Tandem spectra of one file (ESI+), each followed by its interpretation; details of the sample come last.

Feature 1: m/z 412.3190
strong (>30%): 98.0962 [C6H12N+] 412.3217 [C27H42NO2+ (precursor)]
medium (5-30%): 56.0486 [C3H6N+]
weak (<5%): 55.0517 67.0532 [C5H7+] 99.0981 109.0573 109.1010 [C8H13+] 112.0761 125.1182 126.1266 [C8H16N+] 141.0723 143.1687 145.0951 147.1178 [C11H15+] 164.1411 178.1560 186.1318 353.2669 394.3051 [C27H40NO+ (H2O lost)] 396.3030 397.2996
Tentative composition C27H42NO2+. RT 1.6 min.

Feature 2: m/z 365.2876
strong (>30%): 71.0845 [C5H11+] 85.1002 [C6H13+] 89.0604 [C4H9O2+]
medium (5-30%): 57.0693 [C4H9+] 59.0512 73.0645 [C4H9O+] 83.0852 [C6H11+] 84.0861 89.0830 133.0860 [C6H13O3+] 151.0968 [C6H15O4+] 159.1209 163.1108 [C11H15O+] 165.0784 195.1253 199.1617 239.1461 [C10H23O6+]
weak (<5%): 121.1044 179.0996 207.1714 283.1974 348.2485
Ion C19H41O6+, likely [M+H]+ of C19H40O6; structure open. Likely class: Organooxygen compounds. RT 2.3 min.
Chance of each structure for C19H40O6 [M+H]+: 0.30 3,6,9,12,15-Pentaoxatetracosan-1-ol, CCCCCCCCCOCCOCCOCCOCCOCCO | 0.12 CC(C)CCCCCCOCCOCCOCCOCCOCCO | 0.04 CCCCCC(C)CCOCCOCCOCCOCCOCCO | 0.04 CCC(C)CCCCCOCCOCCOCCOCCOCCO | 0.50 something else

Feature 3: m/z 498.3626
strong (>30%): 71.0853 [C5H11+] 89.0604 [C4H9O2+] 103.0389 [C4H7O3+] 103.0749 [C5H11O2+] 133.0887 341.1782 [C14H29O9+]
medium (5-30%): 57.0665 59.0486 [C3H7O+] 72.0916 73.0635 [C4H9O+] 85.1060 87.0420 104.0440 134.0909 147.0630 [C6H11O4+] 177.1071 185.1918 235.1115 245.1267 273.2396 [C16H33O3+] 295.1685 297.1855
Composition C24H52NO9+; not identified further. RT 2.4 min.

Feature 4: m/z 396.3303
strong (>30%): 89.0596 [C4H9O2+]
medium (5-30%): 57.0694 [C4H9+] 60.0447 71.0858 [C5H11+] 73.0658 [C4H9O+] 85.0999 [C6H13+] 103.0709 121.0623 133.0875 175.1083 177.1112 [C8H17O4+] 178.1176 211.1469 222.1406 239.1458 [C10H23O6+] 346.0019 396.3267 [C20H46NO6+ (precursor)]
weak (<5%): 83.0844 [C6H11+] 117.0860 120.0501 380.3072 382.3267
Composition C20H46NO6+; not identified further. Likely class: Organooxygen compounds. RT 2.4 min.

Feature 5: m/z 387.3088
strong (>30%): 75.0447 [C3H7O2+] 131.0706 [C6H11O3+] 239.2361 [C16H31O+] 387.3112 [C22H43O5+ (precursor)]
medium (5-30%): 57.0329 [C3H5O+] 57.0702 [C4H9+] 71.0850 [C5H11+] 83.0839 [C6H11+] 95.0835 97.1029 240.2367
weak (<5%): 76.0455 85.0976 101.0593 [C5H9O2+] 109.0995 [C8H13+] 123.1157 [C9H15+] 132.0725 137.1314 [C10H17+] 151.1477 [C11H19+] 195.1745 [C13H23O+] 220.8125 221.2244 [C16H29+]
Composition C22H43O5+; not identified further. RT 2.6 min.
Chance of each structure for C22H44O6 [M+H-H2O]+: 0.05 [3-(2,3-dihydroxypropoxy)-2-hydroxypropyl] hexadecanoate, CCCCCCCCCCCCCCCC(=O)OCC(O)COCC(O)CO | 0.95 something else

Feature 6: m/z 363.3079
strong (>30%): 89.0601 195.1229 [C8H19O5+] 363.3097 [C20H43O5+ (precursor)]
medium (5-30%): 57.0707 [C4H9+] 59.0518 71.0853 [C5H11+] 85.1012 [C6H13+] 97.1018 [C7H13+] 99.1148 117.0898 [C6H13O2+] 133.0861 134.0872 170.1931 177.1134 196.1282 214.2241 257.2426
weak (<5%): 73.0631 [C4H9O+] 86.1034 111.0812 213.1089 319.2748
C20H42O5, [M+H]+: 3,6,9,12-Tetraoxatetracosan-1-ol or an isomer (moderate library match). CCCCCCCCCCCCOCCOCCOCCOCCO Chain isomers are possible. RT 2.6 min.

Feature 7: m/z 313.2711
strong (>30%): 57.0327 [C3H5O+] 57.0696 [C4H9+] 71.0856 [C5H11+] 85.1013 [C6H13+]
medium (5-30%): 69.0696 [C5H9+] 81.0710 [C6H9+] 83.0883 95.0844 [C7H11+] 97.1027 103.0740 [C5H11O2+] 109.1016 [C8H13+] 132.1052 257.2438 313.2715 [C19H37O3+ (precursor)]
weak (<5%): 86.1025 89.0596 96.0887 111.1172 [C8H15+] 117.0886 188.1706 214.1118 299.0792
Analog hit: MG 14:0 | [M+H-H2O]+ | delta +28.0313 | +C2H4. (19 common, 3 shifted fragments) That gives C19H37O3+. Likely change: C2H4 more (chain two carbons longer, or two methyls). The formula is firmer than the structure. RT 2.8 min.

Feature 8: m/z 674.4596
strong (>30%): 323.1843 [C18H27O5+] 433.1796 489.2488 [C27H37O8+] 527.2949 545.3079 [C31H45O8+] 546.3052 [C30H44NO8+]
medium (5-30%): 163.1092 204.1088 237.1139 267.1227 [C14H19O5+] 324.1779 [C17H26NO5+] 415.1666 416.1857 434.1847 471.2383 472.2452 490.2498 491.2456 528.3062 547.3116 600.3590 639.4326
Composition C39H64NO8+; not identified further. Likely class: Benzene and substituted derivatives. RT 2.8 min.

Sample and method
Sample origin: Antarctic bacteria
Acquired on: Agilent QTOF
Treatment: sodium nitroprusside (SNP)
Dataset: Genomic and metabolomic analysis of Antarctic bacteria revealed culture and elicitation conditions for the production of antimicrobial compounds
